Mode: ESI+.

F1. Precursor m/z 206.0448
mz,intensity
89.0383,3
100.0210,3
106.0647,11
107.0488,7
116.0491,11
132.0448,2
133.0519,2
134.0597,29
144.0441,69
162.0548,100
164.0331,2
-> Likely formula C10H7NO4 ([M+H]+, ion C10H8NO4+). RT = 2.8 min.
Fragment ions: 106.0647 C7H8N+ (loss of C3O4); 107.0488 C7H7O+ (loss of C3HNO3); 116.0491 C8H6N+ (loss of C2H2O4); 134.0597 C8H8NO+ (loss of C2O3); 144.0441 C9H6NO+ (loss of CH2O3); 162.0548 C9H8NO2+ (loss of CO2)

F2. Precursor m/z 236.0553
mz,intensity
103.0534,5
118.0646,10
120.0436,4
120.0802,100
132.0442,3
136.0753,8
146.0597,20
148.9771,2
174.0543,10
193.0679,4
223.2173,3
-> Composition C11H10NO5+; not identified further. RT = 2.0 min.
Fragment ions: 103.0534 C8H7+ (loss of C3H3NO5); 118.0646 C8H8N+ (loss of C3H2O5); 120.0802 C8H10N+ (loss of C3O5); 136.0753 C8H10NO+ (loss of C3O4); 146.0597 C9H8NO+ (loss of C2H2O4); 174.0543 C10H8NO2+ (loss of CH2O3)

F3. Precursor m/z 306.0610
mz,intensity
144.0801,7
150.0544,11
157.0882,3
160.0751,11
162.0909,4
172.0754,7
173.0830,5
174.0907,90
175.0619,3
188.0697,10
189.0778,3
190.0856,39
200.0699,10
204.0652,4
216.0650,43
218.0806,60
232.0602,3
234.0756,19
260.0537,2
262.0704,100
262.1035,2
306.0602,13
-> Formula only (level 4): ion C14H12NO7+; adduct uncertain. RT = 2.9 min.
Fragment ions: 144.0801 C10H10N+ (loss of C4H2O7); 150.0544 C8H8NO2+ (loss of C6H4O5); 160.0751 C10H10NO+ (loss of C4H2O6); 172.0754 C11H10NO+ (loss of C3H2O6); 174.0907 C11H12NO+ (loss of C3O6); 188.0697 C11H10NO2+ (loss of C3H2O5); 190.0856 C11H12NO2+ (loss of C3O5); 200.0699 C12H10NO2+ (loss of C2H2O5); 216.0650 C12H10NO3+ (loss of C2H2O4); 218.0806 C12H12NO3+ (loss of C2O4); 234.0756 C12H12NO4+ (loss of C2O3); 262.0704 C13H12NO5+ (loss of CO2); 306.0602 C14H12NO7+ (precursor)

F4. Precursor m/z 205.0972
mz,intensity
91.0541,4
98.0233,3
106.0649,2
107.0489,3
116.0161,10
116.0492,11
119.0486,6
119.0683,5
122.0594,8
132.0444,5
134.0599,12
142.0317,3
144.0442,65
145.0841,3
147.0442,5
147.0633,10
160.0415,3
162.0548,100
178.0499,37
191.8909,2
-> Composition C11H13N2O2+; not identified further. RT = 2.1 min.
Fragment ions: 116.0492 C8H6N+ (loss of C3H7NO2); 119.0486 C8H7O+ (loss of C3H6N2O); 122.0594 C7H8NO+ (loss of C4H5NO); 132.0444 C8H6NO+ (loss of C3H7NO); 134.0599 C8H8NO+ (loss of C3H5NO); 144.0442 C9H6NO+ (loss of C2H7NO); 147.0442 C9H7O2+ (loss of C2H6N2); 162.0548 C9H8NO2+ (loss of C2H5N)

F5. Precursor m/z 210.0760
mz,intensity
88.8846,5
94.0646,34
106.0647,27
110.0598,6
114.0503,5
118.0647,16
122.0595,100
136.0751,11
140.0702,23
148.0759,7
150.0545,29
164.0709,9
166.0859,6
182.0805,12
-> Likely formula C10H11NO4 ([M+H]+, ion C10H12NO4+). RT = 3.0 min.
Fragment ions: 94.0646 C6H8N+ (loss of C4H4O4); 106.0647 C7H8N+ (loss of C3H4O4); 110.0598 C6H8NO+ (loss of C4H4O3); 118.0647 C8H8N+ (loss of C2H4O4); 122.0595 C7H8NO+ (loss of C3H4O3); 136.0751 C8H10NO+ (loss of C2H2O3); 140.0702 C7H10NO2+ (loss of C3H2O2); 148.0759 C9H10NO+ (loss of CH2O3); 150.0545 C8H8NO2+ (loss of C2H4O2); 164.0709 C9H10NO2+ (loss of CH2O2); 166.0859 C9H12NO2+ (loss of CO2); 182.0805 C9H12NO3+ (loss of CO)

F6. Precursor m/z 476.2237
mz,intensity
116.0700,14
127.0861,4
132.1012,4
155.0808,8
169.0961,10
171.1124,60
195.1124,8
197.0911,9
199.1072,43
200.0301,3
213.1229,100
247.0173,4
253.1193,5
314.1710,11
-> Likely formula C20H33N3O10 ([M+H]+, ion C20H34N3O10+). RT = 2.7 min.
Possible structures for C20H33N3O10 [M+H]+ (probability): CC(OC1OC(CO)C(O)C(O)C1O)C(N)C(=O)N1CCCC1C(=O)N1CCCC1C(=O)O (in silico), p=16%; not listed, p=84%
Fragment ions: 116.0700 C5H10NO2+; 127.0861 C6H11N2O+; 132.1012 C6H14NO2+; 155.0808 C7H11N2O2+; 169.0961 C8H13N2O2+; 171.1124 C8H15N2O2+; 195.1124 C10H15N2O2+; 197.0911 C9H13N2O3+; 199.1072 C9H15N2O3+; 213.1229 C10H17N2O3+; 314.1710 C16H26O6+•

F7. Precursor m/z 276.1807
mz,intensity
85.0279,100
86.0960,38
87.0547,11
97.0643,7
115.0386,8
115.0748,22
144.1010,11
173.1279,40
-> Fragments are those of a acylcarnitine. Mass fits CAR 6:0;O, C13H25NO5, as [M+H]+. The places of the oxygens and of any double bond are not determined. RT = 3.4 min.
Fragment ions: 85.0279 C4H5O2+ (loss of C9H21NO3); 86.0960 C5H12N+ (loss of C8H14O5); 97.0643 C6H9O+ (loss of C7H17NO4); 115.0386 C5H7O3+ (loss of C8H19NO2); 115.0748 C6H11O2+ (loss of C7H15NO3); 144.1010 C7H14NO2+ (loss of C6H12O3)

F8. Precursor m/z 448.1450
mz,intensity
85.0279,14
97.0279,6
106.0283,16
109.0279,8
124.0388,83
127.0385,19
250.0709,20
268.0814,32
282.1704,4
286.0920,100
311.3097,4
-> Likely formula C18H25NO12 ([M+H]+, ion C18H26NO12+). RT = 3.2 min.
Possible structures for C18H25NO12 [M+H]+ (probability): O=C(OCC1OC(OC2(CO)OC(CO)C(O)C2O)C(O)C(O)C1O)c1cccnc1 (in silico), p=16%; O=C(OCC1OC(OC2OC(CO)C(O)C(O)C2O)C(O)C(O)C1O)c1cccnc1 (in silico), p=5%; not listed, p=79%
Fragment ions: 85.0279 C4H5O2+; 97.0279 C5H5O2+; 106.0283 C6H4NO+; 109.0279 C6H5O2+; 124.0388 C6H6NO2+; 127.0385 C6H7O3+; 250.0709 C12H12NO5+ (loss of C6H14O7); 268.0814 C12H14NO6+ (loss of C6H12O6); 286.0920 C12H16NO7+ (loss of C6H10O5)

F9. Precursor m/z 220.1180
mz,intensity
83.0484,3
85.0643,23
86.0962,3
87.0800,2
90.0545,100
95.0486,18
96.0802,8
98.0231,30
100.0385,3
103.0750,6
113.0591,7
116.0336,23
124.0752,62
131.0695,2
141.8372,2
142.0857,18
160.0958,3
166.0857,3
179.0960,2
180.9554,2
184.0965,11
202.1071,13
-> Likely formula C9H17NO5 ([M+H]+, ion C9H18NO5+). RT = 3.1 min.
Possible structures for C9H17NO5 [M+H]+ (probability): pantothenic acid, CC(C)(CO)C(O)C(=O)NCCC(=O)O, p=42%; not listed, p=58%
Fragment ions: 85.0643 C5H9O+ (loss of C4H9NO4); 90.0545 C3H8NO2+ (loss of C6H10O3); 95.0486 C6H7O+ (loss of C3H11NO4); 96.0802 C6H10N+ (loss of C3H8O5); 98.0231 C4H4NO2+ (loss of C5H14O3); 103.0750 C5H11O2+ (loss of C4H7NO3); 113.0591 C6H9O2+ (loss of C3H9NO3); 116.0336 C4H6NO3+ (loss of C5H12O2); 124.0752 C7H10NO+ (loss of C2H8O4); 142.0857 C7H12NO2+ (loss of C2H6O3); 184.0965 C9H14NO3+ (loss of 2 H2O); 202.1071 C9H16NO4+ (loss of H2O)

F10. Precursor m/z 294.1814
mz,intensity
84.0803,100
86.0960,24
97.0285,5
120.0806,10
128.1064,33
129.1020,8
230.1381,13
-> Likely formula C15H23N3O3 ([M+H]+, ion C15H24N3O3+). RT = 2.9 min.
Possible structures for C15H23N3O3 [M+H]+ (probability): Lysylphenylalanine, NCCCCC(N)C(=O)NC(Cc1ccccc1)C(=O)O, p=45%; phenylalanyllysine, NCCCCC(NC(=O)C(N)Cc1ccccc1)C(=O)O, p=4%; not listed, p=51%
Fragment ions: 84.0803 C5H10N+; 86.0960 C5H12N+; 97.0285 C5H5O2+ (loss of C10H19N3O); 120.0806 C8H10N+ (loss of C7H14N2O3); 128.1064 C7H14NO+ (loss of C8H10N2O2); 129.1020 C6H13N2O+ (loss of C9H11NO2)

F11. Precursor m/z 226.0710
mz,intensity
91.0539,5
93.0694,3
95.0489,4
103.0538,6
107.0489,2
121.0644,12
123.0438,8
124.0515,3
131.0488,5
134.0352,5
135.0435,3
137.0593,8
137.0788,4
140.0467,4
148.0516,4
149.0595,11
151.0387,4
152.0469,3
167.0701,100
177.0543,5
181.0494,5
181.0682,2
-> Ion formula probably C10H12NO5+. RT = 2.8 min.
Fragment ions: 91.0539 C7H7+ (loss of C3H5NO5); 103.0538 C8H7+ (loss of C2H5NO5); 121.0644 C8H9O+ (loss of C2H3NO4); 123.0438 C7H7O2+ (loss of C3H5NO3); 131.0488 C9H7O+ (loss of CH5NO4); 137.0593 C8H9O2+ (loss of C2H3NO3); 149.0595 C9H9O2+ (loss of CH3NO3); 167.0701 C9H11O3+ (loss of CHNO2); 181.0494 C9H9O4+ (loss of CH3NO)

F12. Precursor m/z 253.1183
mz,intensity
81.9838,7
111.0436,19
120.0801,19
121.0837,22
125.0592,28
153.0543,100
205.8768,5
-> Composition C12H17N2O4+; not identified further. RT = 3.0 min.
Fragment ions: 111.0436 C6H7O2+ (loss of C6H10N2O2); 120.0801 C8H10N+ (loss of C4H7NO4); 125.0592 C7H9O2+ (loss of C5H8N2O2); 153.0543 C8H9O3+ (loss of C4H8N2O)

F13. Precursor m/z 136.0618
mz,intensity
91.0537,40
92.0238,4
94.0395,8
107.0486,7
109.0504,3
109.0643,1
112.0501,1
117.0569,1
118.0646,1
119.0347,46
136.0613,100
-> Composition C5H6N5+; not identified further. RT = 2.7 min.
Fragment ions: 92.0238 C4H2N3+ (loss of CH4N2); 94.0395 C4H4N3+ (loss of CH2N2); 109.0504 C4H5N4+ (loss of HCN); 119.0347 C5H3N4+ (loss of NH3); 136.0613 C5H6N5+ (precursor)

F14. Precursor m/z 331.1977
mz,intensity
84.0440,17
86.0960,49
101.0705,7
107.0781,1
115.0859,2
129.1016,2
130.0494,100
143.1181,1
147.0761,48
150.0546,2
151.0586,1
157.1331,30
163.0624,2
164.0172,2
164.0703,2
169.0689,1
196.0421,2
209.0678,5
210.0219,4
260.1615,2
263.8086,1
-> Likely formula C14H26N4O5 ([M+H]+, ion C14H27N4O5+). RT = 2.9 min.
Possible structures for C14H26N4O5 [M+H]+ (probability): Ala-Leu-Gln, CC(C)CC(NC(=O)C(C)N)C(=O)NC(CCC(N)=O)C(=O)O, p=25%; Ala-Ile-Gln, CCC(C)C(NC(=O)C(C)N)C(=O)NC(CCC(N)=O)C(=O)O, p=11%; not listed, p=64%
Fragment ions: 84.0440 C4H6NO+; 86.0960 C5H12N+; 101.0705 C4H9N2O+; 130.0494 C5H8NO3+; 147.0761 C5H11N2O3+ (loss of C9H16N2O2); 157.1331 C8H17N2O+ (loss of C6H10N2O4)

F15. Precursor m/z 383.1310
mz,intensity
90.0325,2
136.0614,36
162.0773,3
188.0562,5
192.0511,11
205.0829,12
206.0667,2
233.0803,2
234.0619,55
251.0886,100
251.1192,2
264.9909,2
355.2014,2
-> Likely formula C14H18N6O7 ([M+H]+, ion C14H19N6O7+). RT = 2.8 min.
Possible structures for C14H18N6O7 [M+H]+ (probability): NC(=O)CC(Nc1ncnc2c1ncn2C1OC(CO)C(O)C1O)C(=O)O (in silico), p=20%; NC(CC(=O)O)C(=O)Nc1ncnc2c1ncn2C1OC(CO)C(O)C1O, p=5%; not listed, p=75%
Fragment ions: 136.0614 C5H6N5+; 188.0562 C8H6N5O+ (loss of C6H13NO6); 192.0511 C7H6N5O2+ (loss of C7H13NO5); 205.0829 C8H9N6O+ (loss of C6H10O6); 234.0619 C9H8N5O3+ (loss of C5H11NO4); 251.0886 C9H11N6O3+ (loss of C5H8O4)

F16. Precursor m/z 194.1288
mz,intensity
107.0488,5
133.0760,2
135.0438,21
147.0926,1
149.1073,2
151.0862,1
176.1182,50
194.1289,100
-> Composition C10H16N3O+; not identified further. RT = 3.0 min.
Fragment ions: 107.0488 C7H7O+ (loss of C3H9N3); 176.1182 C10H14N3+ (loss of H2O); 194.1289 C10H16N3O+ (precursor)

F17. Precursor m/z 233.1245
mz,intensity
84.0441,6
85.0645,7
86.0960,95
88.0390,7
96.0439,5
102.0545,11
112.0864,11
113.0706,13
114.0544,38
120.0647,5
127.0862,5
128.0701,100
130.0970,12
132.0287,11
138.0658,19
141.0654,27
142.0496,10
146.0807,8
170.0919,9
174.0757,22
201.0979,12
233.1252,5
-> Likely formula C8H16N4O4 ([M+H]+, ion C8H17N4O4+). Class: Carboxylic acids and derivatives. RT = 2.7 min.
Fragment ions: 84.0441 C4H6NO+ (loss of C4H11N3O3); 85.0645 C5H9O+ (loss of C3H8N4O3); 86.0960 C5H12N+ (loss of C3H5N3O4); 88.0390 C3H6NO2+ (loss of C5H11N3O2); 96.0439 C5H6NO+ (loss of C3H11N3O3); 102.0545 C4H8NO2+ (loss of C4H9N3O2); 112.0864 C5H10N3+ (loss of C3H7NO4); 113.0706 C5H9N2O+ (loss of C3H8N2O3); 114.0544 C5H8NO2+ (loss of C3H9N3O2); 120.0647 C4H10NO3+ (loss of C4H7N3O); 127.0862 C6H11N2O+ (loss of C2H6N2O3); 128.0701 C6H10NO2+ (loss of C2H7N3O2); 130.0970 C5H12N3O+ (loss of C3H5NO3); 132.0287 C4H6NO4+ (loss of C4H11N3); 138.0658 C6H8N3O+ (loss of C2H9NO3); 141.0654 C6H9N2O2+ (loss of C2H8N2O2); 142.0496 C6H8NO3+ (loss of C2H9N3O); 146.0807 C6H12NO3+ (loss of C2H5N3O); 170.0919 C7H12N3O2+ (loss of CH5NO2); 174.0757 C7H12NO4+ (loss of CH5N3); 201.0979 C7H13N4O3+ (loss of CH4O); 233.1252 C8H17N4O4+ (precursor)

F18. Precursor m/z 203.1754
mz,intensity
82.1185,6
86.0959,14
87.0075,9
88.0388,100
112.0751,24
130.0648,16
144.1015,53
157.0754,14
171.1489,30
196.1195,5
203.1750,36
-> Composition C10H23N2O2+; not identified further. Class: Carboxylic acids and derivatives. RT = 3.1 min.
Fragment ions: 86.0959 C5H12N+ (loss of C5H11NO2); 88.0388 C3H6NO2+ (loss of C7H17N); 144.1015 C7H14NO2+ (loss of C3H9N); 171.1489 C9H19N2O+ (loss of CH4O); 203.1750 C10H23N2O2+ (precursor)

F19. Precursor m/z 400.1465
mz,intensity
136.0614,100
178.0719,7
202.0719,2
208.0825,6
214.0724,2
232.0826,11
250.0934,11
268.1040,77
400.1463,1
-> Likely formula C15H21N5O8 ([M+H]+, ion C15H22N5O8+). RT = 2.9 min.
Possible structures for C15H21N5O8 [M+H]+ (probability): OCC1OC(Nc2ncnc3c2ncn3C2OC(CO)C(O)C2O)C(O)C1O, p=15%; Nc1ncnc2c1ncn2C1OC(COC2OC(CO)C(O)C2O)C(O)C1O, p=4%; not listed, p=81%
Fragment ions: 136.0614 C5H6N5+; 178.0719 C7H8N5O+; 208.0825 C8H10N5O2+ (loss of C7H12O6); 232.0826 C10H10N5O2+ (loss of C5H12O6); 250.0934 C10H12N5O3+ (loss of C5H10O5); 400.1463 C15H22N5O8+ (precursor)

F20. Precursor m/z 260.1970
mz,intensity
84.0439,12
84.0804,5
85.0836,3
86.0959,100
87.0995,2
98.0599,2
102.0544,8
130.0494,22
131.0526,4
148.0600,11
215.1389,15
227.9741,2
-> Likely formula C12H25N3O3 ([M+H]+, ion C12H26N3O3+). RT = 2.7 min.
Possible structures for C12H25N3O3 [M+H]+ (probability): isoleucyl-lysine, CCC(C)C(N)C(=O)NC(CCCCN)C(=O)O, p=17%; leucyllysine, CC(C)CC(N)C(=O)NC(CCCCN)C(=O)O, p=10%; H-Lys-Leu-OH, CC(C)CC(NC(=O)C(N)CCCCN)C(=O)O, p=4%; Lysyl-Isoleucine, CCC(C)C(NC(=O)C(N)CCCCN)C(=O)O, p=4%; not listed, p=65%
Fragment ions: 84.0439 C4H6NO+ (loss of C8H20N2O2); 84.0804 C5H10N+ (loss of C7H16N2O3); 86.0959 C5H12N+ (loss of C7H14N2O3); 102.0544 C4H8NO2+ (loss of C8H18N2O); 130.0494 C5H8NO3+ (loss of C7H18N2); 215.1389 C10H19N2O3+ (loss of C2H7N)

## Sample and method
Sample origin: Sorghum bicolor
Acquired on: Orbitrap Fusion
Preparation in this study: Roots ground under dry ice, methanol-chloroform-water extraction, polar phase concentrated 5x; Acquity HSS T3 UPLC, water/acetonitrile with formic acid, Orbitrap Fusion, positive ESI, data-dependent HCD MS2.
This injection: method: HSS T3 reversed-phase LC, positive ESI, Orbitrap Fusion; strain: accession PI56; material: root
Study: Sorghum Root Metabolomics
